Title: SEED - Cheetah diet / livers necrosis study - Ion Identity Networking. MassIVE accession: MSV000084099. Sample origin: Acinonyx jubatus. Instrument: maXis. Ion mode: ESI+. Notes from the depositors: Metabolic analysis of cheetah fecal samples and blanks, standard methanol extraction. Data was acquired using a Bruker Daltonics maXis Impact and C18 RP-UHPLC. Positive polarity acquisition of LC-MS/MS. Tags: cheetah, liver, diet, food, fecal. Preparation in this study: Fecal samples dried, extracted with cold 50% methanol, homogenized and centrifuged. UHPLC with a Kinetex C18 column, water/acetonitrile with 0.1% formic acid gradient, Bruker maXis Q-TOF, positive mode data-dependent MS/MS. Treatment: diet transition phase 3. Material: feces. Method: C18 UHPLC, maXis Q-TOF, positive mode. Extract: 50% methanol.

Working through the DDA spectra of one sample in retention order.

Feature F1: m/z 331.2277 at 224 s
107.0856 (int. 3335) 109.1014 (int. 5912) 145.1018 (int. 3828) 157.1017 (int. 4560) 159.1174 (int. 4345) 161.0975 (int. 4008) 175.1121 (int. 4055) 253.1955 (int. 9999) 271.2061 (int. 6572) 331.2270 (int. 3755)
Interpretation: Main product ions: 271.2061 C19H27O+, 253.1955 C19H25+, 109.1014 C8H13+. The ion is C21H31O3+. Confidence 1.00.
Structure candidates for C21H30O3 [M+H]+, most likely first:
  Dehydroepiandrosterone acetate, CC(=O)OC1CCC2(C)C(=CCC3C4CCC(=O)C4(C)CCC32)C1 0.11
  16,17-Epoxypregnenolone, CC(=O)C12OC1CC1C3CC=C4CC(O)CCC4(C)C3CCC12C 0.09
  CC(=O)OC1=CCC2C3CC=C4CC(O)CCC4(C)C3CCC12C 0.03
  something else 0.77

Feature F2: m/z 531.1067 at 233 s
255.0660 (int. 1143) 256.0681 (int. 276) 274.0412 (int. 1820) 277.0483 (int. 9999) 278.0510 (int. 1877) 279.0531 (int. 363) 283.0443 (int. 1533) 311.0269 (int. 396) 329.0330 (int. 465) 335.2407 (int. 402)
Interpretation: The ion is C30H20NaO8+. Confidence 0.99.

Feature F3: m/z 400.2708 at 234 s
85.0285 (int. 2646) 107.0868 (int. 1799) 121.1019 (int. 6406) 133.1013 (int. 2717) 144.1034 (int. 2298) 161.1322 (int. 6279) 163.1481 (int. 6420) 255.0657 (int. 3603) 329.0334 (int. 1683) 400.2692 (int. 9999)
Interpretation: Peaks explained: 163.1481 C12H19+, 161.1322 C12H17+, 133.1013 C10H13+, 121.1019 C9H13+. Level 3: CAR 14:2;O2 | C21H37NO6 | [M+H]+.
